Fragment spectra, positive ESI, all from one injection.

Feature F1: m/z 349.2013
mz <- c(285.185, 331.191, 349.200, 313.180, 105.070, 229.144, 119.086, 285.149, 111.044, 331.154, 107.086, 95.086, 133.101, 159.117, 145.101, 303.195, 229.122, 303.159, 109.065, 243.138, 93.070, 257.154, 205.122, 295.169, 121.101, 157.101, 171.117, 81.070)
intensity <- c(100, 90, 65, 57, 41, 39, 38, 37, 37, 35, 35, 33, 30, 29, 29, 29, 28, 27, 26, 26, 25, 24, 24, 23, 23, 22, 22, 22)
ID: Composition C20H29O5+; not identified further. Likely class: Prenol lipids. Estimated probability 1.00. It comes off at 7.7 min.
Assigned peaks: 349.200: precursor; 331.191: C20H27O4+; 313.180: C20H25O3+; 303.195: C19H27O3+; 303.159: C18H23O4+; 295.169: C20H23O2+; 285.185: C19H25O2+; 285.149: C18H21O3+; 257.154: C17H21O2+; 243.138: C16H19O2+; 229.144: C12H21O4+; 229.122: C15H17O2+; 205.122: C13H17O2+; 171.117: C13H15+; 159.117: C12H15+; 157.101: C12H13+; 145.101: C11H13+; 133.101: C10H13+; 121.101: C9H13+; 119.086: C9H11+; 111.044: C6H7O2+; 109.065: C7H9O+; 107.086: C8H11+; 105.070: C8H9+; 95.086: C7H11+; 93.070: C7H9+; 81.070: C6H9+

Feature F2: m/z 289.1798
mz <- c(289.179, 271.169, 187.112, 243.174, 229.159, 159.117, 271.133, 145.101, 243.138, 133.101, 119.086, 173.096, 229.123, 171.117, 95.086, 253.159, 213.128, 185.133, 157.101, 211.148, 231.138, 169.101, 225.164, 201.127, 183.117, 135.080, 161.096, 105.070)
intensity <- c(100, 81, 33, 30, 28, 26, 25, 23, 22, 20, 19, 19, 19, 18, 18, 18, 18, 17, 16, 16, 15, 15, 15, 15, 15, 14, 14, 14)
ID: Composition C18H25O3+; not identified further. Estimated probability 1.00. It comes off at 7.7 min.
Assigned peaks: 289.179: precursor; 271.169: C18H23O2+; 253.159: C18H21O+; 243.174: C17H23O+; 243.138: C16H19O2+; 231.138: C15H19O2+; 229.159: C16H21O+; 229.123: C15H17O2+; 225.164: C17H21+; 213.128: C15H17O+; 211.148: C16H19+; 201.127: C14H17O+; 187.112: C13H15O+; 185.133: C14H17+; 183.117: C14H15+; 173.096: C12H13O+; 171.117: C13H15+; 169.101: C13H13+; 161.096: C11H13O+; 159.117: C12H15+; 157.101: C12H13+; 145.101: C11H13+; 135.080: C9H11O+; 133.101: C10H13+; 119.086: C9H11+; 105.070: C8H9+; 95.086: C7H11+

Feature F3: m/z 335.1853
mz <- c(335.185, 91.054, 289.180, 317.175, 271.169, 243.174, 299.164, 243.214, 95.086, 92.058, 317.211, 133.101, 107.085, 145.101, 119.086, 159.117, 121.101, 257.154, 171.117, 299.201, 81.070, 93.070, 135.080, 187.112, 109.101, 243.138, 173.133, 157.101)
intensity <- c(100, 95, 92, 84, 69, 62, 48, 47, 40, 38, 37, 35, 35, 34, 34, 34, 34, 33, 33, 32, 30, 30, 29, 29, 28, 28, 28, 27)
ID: Composition C19H27O5+; not identified further. Estimated probability 0.99. It comes off at 7.7 min.
Assigned peaks: 335.185: precursor; 317.175: C19H25O4+; 299.164: C19H23O3+; 289.180: C18H25O3+; 271.169: C18H23O2+; 257.154: C17H21O2+; 243.174: C17H23O+; 243.138: C16H19O2+; 187.112: C13H15O+; 173.133: C13H17+; 171.117: C13H15+; 159.117: C12H15+; 157.101: C12H13+; 145.101: C11H13+; 135.080: C9H11O+; 133.101: C10H13+; 121.101: C9H13+; 119.086: C9H11+; 109.101: C8H13+; 107.085: C8H11+; 95.086: C7H11+; 93.070: C7H9+; 91.054: C7H7+; 81.070: C6H9+

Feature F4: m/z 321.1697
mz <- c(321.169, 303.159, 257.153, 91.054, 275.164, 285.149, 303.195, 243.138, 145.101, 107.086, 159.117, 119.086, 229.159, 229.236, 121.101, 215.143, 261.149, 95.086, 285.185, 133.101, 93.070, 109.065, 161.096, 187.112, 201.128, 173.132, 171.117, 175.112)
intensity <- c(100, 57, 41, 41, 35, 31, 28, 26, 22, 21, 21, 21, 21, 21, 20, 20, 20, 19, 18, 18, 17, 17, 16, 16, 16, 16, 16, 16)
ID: Ion C18H25O5+, likely [M+H]+ of C18H24O5; structure open. Estimated probability 0.90. It comes off at 7.8 min.
Assigned peaks: 321.169: precursor; 303.159: C18H23O4+; 285.149: C18H21O3+; 275.164: C17H23O3+; 261.149: C16H21O3+; 257.153: C17H21O2+; 243.138: C16H19O2+; 229.159: C16H21O+; 215.143: C15H19O+; 201.128: C14H17O+; 187.112: C13H15O+; 175.112: C12H15O+; 173.132: C13H17+; 171.117: C13H15+; 161.096: C11H13O+; 159.117: C12H15+; 145.101: C11H13+; 133.101: C10H13+; 121.101: C9H13+; 119.086: C9H11+; 109.065: C7H9O+; 107.086: C8H11+; 95.086: C7H11+; 93.070: C7H9+; 91.054: C7H7+

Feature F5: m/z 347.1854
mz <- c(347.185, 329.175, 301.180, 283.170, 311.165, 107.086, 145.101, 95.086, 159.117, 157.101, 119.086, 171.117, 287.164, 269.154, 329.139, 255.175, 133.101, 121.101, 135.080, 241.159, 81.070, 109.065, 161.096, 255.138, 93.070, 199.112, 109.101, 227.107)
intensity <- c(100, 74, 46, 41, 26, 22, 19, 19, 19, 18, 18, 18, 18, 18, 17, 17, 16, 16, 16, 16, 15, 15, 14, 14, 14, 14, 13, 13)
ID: Composition C20H27O5+; not identified further. Estimated probability 1.00. It comes off at 7.7 min.
Assigned peaks: 347.185: precursor; 329.175: C20H25O4+; 311.165: C20H23O3+; 301.180: C19H25O3+; 287.164: C18H23O3+; 283.170: C19H23O2+; 269.154: C18H21O2+; 255.175: C18H23O+; 255.138: C17H19O2+; 241.159: C17H21O+; 227.107: C15H15O2+; 199.112: C14H15O+; 171.117: C13H15+; 161.096: C11H13O+; 159.117: C12H15+; 157.101: C12H13+; 145.101: C11H13+; 135.080: C9H11O+; 133.101: C10H13+; 121.101: C9H13+; 119.086: C9H11+; 109.101: C8H13+; 109.065: C7H9O+; 107.086: C8H11+; 95.086: C7H11+; 93.070: C7H9+; 81.070: C6H9+

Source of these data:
Source given for the study: environmental samples
Acquired on: Q Exactive
Material: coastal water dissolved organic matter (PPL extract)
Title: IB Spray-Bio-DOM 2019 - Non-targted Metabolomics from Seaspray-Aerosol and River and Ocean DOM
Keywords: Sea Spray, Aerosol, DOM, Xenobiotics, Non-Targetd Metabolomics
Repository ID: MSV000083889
